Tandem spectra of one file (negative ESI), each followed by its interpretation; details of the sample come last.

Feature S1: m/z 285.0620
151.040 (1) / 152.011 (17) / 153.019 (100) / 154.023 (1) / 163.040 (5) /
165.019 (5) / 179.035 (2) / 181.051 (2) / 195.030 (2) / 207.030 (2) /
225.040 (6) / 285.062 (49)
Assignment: C12H13O8-; most likely C12H14O8 as [M-H]-. No structure assigned. (p = 0.99). Retention 35.4 min. CE 35.
Candidates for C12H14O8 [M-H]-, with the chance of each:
  O=C(O)c1cc(OC2OCC(O)C(O)C2O)ccc1O: 0.13
  something else: 0.87

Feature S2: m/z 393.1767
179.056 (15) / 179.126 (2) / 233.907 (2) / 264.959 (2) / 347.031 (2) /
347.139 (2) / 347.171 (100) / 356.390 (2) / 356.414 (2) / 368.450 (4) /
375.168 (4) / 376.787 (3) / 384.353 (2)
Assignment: The ion is C17H29O10-. (p = 0.96). Retention 35.4 min. CE 35.

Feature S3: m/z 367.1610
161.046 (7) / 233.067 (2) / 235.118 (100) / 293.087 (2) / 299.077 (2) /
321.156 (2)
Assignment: The ion is C15H27O10-. (p = 0.98). Retention 35.5 min. CE 35.

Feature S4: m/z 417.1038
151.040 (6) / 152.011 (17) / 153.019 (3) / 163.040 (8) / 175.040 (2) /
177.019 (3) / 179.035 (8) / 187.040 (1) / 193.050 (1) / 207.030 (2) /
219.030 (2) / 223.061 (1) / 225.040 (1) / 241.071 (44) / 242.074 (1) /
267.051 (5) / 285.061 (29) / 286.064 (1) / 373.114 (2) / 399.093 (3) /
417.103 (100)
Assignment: C17H21O12-; most likely C17H22O12 as [M-H]-. No structure assigned. Class: Organooxygen compounds. (p = 1.00). Retention 35.8 min. CE 35.

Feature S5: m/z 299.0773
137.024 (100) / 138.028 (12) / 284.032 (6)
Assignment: C13H15O8-; most likely C13H16O8 as [M-H]-. No structure assigned. (p = 0.99). Retention 35.8 min. CE 35.

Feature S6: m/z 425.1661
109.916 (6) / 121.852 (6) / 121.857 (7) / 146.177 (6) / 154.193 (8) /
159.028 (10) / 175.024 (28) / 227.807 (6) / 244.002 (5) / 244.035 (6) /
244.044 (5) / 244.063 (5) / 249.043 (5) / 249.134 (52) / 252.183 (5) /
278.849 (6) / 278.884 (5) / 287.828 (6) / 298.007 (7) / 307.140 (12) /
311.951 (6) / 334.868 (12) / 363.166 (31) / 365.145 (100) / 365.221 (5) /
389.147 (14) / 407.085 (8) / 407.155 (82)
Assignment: The ion is C17H29O12-. (p = 1.00). Retention 36.3 min. CE 35.

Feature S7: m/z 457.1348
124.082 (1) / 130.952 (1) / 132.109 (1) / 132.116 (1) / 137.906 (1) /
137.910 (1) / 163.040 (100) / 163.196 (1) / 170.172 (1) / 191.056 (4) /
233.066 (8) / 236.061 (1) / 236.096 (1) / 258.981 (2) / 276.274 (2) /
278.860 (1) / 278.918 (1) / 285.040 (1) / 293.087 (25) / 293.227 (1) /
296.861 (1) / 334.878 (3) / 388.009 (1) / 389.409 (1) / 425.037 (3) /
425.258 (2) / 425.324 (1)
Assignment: The ion is C20H25O12-. (p = 1.00). Retention 36.4 min. CE 35.

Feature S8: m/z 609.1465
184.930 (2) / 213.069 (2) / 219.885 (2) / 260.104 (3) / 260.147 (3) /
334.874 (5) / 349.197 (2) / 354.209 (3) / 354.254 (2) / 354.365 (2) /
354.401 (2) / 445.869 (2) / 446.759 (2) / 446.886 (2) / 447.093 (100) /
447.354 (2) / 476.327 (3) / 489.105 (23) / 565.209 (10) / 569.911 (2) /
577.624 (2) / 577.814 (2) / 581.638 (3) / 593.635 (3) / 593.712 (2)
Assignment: C27H29O16-; most likely C27H30O16 as [M-H]-. No structure assigned. (p = 0.93). Retention 36.4 min. CE 35.
Candidates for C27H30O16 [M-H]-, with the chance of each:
  Cyanidin-3,5-di-O-glucoside, [O-]c1cc(-c2[o+]c3cc(O)cc(OC4OC(CO)C(O)C(O)C4O)c3cc2OC2OC(CO)C(O)C(O)C2O)ccc1O: 0.19
  Lutonarin, O=c1cc(-c2ccc(O)c(O)c2)oc2cc(OC3OC(CO)C(O)C(O)C3O)c(C3OC(CO)C(O)C(O)C3O)c(O)c12: 0.06
  O=c1cc(-c2ccc(O)c(OC3OC(CO)C(O)C(O)C3O)c2)oc2c(C3OC(CO)C(O)C(O)C3O)c(O)cc(O)c12: 0.05
  something else: 0.70

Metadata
Listed for the study as a whole: Petroselinum crispum, blank sample
Instrument: LTQ-FT (Thermo Fisher Scientific)
This injection: treatment: greenhouse grown; tissue: shoot; organism: Petroselinum crispum; cultivar: Paramount
Dataset: LC-MS analysis of parsley
